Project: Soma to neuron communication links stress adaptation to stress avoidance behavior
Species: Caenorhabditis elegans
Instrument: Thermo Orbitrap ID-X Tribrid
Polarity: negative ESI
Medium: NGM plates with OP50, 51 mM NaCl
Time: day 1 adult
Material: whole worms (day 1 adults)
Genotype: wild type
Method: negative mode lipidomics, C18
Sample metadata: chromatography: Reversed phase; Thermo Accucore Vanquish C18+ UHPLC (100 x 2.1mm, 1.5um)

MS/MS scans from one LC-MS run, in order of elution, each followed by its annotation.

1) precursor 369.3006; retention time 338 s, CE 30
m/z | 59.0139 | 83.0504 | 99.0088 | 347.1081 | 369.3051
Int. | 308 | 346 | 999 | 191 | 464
Assigned ions: 99.0088 C4H3O3-, 83.0504 C5H7O-, 59.0139 C2H3O2-. Ion C22H41O4-, likely [M-H]- of C22H42O4; structure open.
Ranked candidates for C22H42O4 [M-H]-: 4-octadecoxy-4-oxobutanoic acid, CCCCCCCCCCCCCCCCCCOC(=O)CCC(=O)O (12%); 4-(16-methylheptadecoxy)-4-oxobutanoic acid, CC(C)CCCCCCCCCCCCCCCOC(=O)CCC(=O)O (4%); Di(2-ethylhexyl) adipate, CCCCC(CC)COC(=O)CCCCC(=O)OCC(CC)CCCC (3%); something else (81%)

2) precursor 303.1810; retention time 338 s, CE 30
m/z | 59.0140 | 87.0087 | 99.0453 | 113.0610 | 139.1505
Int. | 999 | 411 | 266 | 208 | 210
Assigned ions: 87.0087 C3H3O3-, 59.0140 C2H3O2-. Composition C15H27O6-; not identified further.

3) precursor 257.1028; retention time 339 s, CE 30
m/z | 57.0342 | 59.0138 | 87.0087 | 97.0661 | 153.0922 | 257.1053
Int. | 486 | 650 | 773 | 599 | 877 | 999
Fragment formulas: 153.0922 C9H13O2-, 87.0087 C3H3O3-. Composition C12H17O6-; not identified further.

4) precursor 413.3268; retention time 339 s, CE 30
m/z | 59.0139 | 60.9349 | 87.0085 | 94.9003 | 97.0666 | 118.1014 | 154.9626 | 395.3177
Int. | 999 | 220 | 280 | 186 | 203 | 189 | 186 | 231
Main product ions: 97.0666 C6H9O-, 87.0085 C3H3O3-, 59.0139 C2H3O2-. Composition C24H45O5-; not identified further.

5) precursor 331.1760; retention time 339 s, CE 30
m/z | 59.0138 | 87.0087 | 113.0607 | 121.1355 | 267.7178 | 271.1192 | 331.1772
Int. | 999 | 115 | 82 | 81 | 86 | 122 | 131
Main product ions: 271.1192 C13H19O6-, 113.0607 C6H9O2-, 87.0087 C3H3O3-, 59.0138 C2H3O2-. Composition C16H27O7-; not identified further.

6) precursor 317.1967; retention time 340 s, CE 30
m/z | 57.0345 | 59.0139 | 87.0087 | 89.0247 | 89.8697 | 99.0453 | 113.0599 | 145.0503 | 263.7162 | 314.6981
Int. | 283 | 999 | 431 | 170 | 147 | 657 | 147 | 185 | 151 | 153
Fragment formulas: 99.0453 C5H7O2-, 59.0139 C2H3O2-. Composition C16H29O6-; not identified further.

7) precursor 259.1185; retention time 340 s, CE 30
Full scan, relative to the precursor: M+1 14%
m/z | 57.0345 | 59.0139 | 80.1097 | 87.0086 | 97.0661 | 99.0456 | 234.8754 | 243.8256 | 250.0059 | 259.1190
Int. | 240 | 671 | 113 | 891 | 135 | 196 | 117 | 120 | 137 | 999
Fragment formulas: 87.0086 C3H3O3-, 59.0139 C2H3O2-. Composition C12H19O6-; not identified further.

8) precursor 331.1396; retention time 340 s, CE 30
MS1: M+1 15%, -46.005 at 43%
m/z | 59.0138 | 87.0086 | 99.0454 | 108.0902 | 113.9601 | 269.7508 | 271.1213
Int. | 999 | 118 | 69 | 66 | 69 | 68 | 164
Fragments: 99.0454 C5H7O2-, 87.0086 C3H3O3-, 59.0138 C2H3O2-. Composition C15H23O8-; not identified further.

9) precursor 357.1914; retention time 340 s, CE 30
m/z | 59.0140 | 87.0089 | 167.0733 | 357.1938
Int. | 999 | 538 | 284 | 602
Fragments: 87.0089 C3H3O3-, 59.0140 C2H3O2-. Composition C18H29O7-; not identified further.

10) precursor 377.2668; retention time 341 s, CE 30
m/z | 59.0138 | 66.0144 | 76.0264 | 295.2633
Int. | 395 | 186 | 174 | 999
Composition C21H38NaO4-; not identified further. Another ion of the same compound would help confirm this.

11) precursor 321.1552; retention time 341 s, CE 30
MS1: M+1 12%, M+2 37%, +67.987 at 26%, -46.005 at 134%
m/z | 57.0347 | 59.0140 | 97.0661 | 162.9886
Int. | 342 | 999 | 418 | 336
Fragment formulas: 162.9886 C4H3O7-, 97.0661 C6H9O-, 59.0140 C2H3O2-, 57.0347 C3H5O-. Composition C14H25O8-; not identified further.

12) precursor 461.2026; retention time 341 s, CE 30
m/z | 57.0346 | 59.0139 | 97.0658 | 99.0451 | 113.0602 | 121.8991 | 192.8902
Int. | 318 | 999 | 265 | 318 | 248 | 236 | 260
Composition C21H33O11-; not identified further.

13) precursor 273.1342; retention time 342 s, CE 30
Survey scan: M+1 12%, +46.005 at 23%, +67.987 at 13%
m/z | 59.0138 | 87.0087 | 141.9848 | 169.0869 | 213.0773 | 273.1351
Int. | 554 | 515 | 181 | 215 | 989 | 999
Fragments: 213.0773 C10H13O5-, 169.0869 C9H13O3-, 87.0087 C3H3O3-, 59.0138 C2H3O2-. Composition C13H21O6-; not identified further.

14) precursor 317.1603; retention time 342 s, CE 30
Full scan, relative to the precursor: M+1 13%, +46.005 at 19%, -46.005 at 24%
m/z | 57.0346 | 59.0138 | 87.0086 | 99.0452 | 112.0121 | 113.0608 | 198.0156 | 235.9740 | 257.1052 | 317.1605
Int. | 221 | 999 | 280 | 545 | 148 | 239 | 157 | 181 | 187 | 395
Peaks explained: 113.0608 C6H9O2-, 99.0452 C5H7O2-, 87.0086 C3H3O3-, 59.0138 C2H3O2-. Composition C15H25O7-; not identified further.

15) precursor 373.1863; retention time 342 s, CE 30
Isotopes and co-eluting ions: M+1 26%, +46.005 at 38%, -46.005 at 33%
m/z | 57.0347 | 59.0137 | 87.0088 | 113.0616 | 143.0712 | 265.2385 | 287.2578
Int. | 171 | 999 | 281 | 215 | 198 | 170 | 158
Main product ions: 87.0088 C3H3O3-, 59.0137 C2H3O2-. Composition C18H29O8-; not identified further.

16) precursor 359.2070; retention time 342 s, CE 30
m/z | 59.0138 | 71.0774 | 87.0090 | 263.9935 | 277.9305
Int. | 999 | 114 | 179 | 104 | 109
Peaks explained: 87.0090 C3H3O3-, 59.0138 C2H3O2-. Composition C18H31O7-; not identified further.

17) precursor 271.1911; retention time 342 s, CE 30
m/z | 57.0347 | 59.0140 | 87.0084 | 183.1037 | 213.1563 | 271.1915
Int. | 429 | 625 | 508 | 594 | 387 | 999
Assigned ions: 87.0084 C3H3O3-, 59.0140 C2H3O2-. Composition C15H27O4-; not identified further.

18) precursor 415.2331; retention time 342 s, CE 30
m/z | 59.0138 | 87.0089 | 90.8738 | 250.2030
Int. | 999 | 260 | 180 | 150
Fragments: 87.0089 C3H3O3-, 59.0138 C2H3O2-. Composition C21H35O8-; not identified further.

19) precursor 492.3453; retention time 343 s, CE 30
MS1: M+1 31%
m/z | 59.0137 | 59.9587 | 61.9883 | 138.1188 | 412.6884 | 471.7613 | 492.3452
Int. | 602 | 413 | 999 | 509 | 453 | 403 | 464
Not annotated.

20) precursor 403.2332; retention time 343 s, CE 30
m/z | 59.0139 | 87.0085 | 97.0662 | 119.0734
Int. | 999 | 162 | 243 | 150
Fragments: 97.0662 C6H9O-, 87.0085 C3H3O3-, 59.0139 C2H3O2-. Composition C20H35O8-; not identified further.

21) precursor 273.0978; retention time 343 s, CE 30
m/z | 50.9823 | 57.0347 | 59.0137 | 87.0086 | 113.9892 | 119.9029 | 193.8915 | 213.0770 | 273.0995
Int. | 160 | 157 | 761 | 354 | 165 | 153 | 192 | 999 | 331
Fragments: 213.0770 C10H13O5-, 87.0086 C3H3O3-, 59.0137 C2H3O2-, 57.0347 C3H5O-. Composition C12H17O7-; not identified further.

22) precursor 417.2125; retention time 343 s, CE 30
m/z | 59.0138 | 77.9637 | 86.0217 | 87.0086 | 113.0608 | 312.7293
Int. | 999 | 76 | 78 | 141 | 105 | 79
Peaks explained: 113.0608 C6H9O2-, 87.0086 C3H3O3-, 59.0138 C2H3O2-. Composition C20H33O9-; not identified further.

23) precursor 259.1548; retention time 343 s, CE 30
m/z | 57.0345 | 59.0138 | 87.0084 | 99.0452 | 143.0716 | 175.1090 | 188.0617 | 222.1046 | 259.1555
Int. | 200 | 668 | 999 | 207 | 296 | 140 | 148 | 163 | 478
Assigned ions: 87.0084 C3H3O3-, 59.0138 C2H3O2-. Composition C13H23O5-; not identified further.

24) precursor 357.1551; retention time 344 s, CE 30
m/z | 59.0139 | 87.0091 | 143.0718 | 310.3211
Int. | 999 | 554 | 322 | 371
Fragments: 143.0718 C7H11O3-, 87.0091 C3H3O3-, 59.0139 C2H3O2-. Composition C17H25O8-; not identified further.

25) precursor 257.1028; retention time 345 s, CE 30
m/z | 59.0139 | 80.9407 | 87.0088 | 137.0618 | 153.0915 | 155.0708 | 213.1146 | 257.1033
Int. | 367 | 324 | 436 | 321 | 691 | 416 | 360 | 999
Fragments: 155.0708 C8H11O3-, 153.0915 C9H13O2-, 87.0088 C3H3O3-, 59.0139 C2H3O2-. Composition C12H17O6-; not identified further.

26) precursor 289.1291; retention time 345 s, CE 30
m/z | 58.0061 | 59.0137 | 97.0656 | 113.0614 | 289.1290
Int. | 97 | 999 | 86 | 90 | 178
Fragments: 113.0614 C6H9O2-, 59.0137 C2H3O2-. Composition C13H21O7-; not identified further.

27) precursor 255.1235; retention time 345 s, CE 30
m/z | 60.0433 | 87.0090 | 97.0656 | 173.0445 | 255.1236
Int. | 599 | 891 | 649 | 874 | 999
Fragment formulas: 173.0445 C7H9O5-, 97.0656 C6H9O-, 87.0090 C3H3O3-. Composition C13H19O5-; not identified further.

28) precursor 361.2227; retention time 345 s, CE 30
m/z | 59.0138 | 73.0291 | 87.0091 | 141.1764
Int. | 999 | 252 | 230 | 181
Composition C18H33O7-; not identified further.

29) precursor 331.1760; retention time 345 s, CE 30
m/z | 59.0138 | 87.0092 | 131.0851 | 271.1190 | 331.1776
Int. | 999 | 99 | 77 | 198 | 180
Fragments: 271.1190 C13H19O6-, 59.0138 C2H3O2-. Composition C16H27O7-; not identified further.
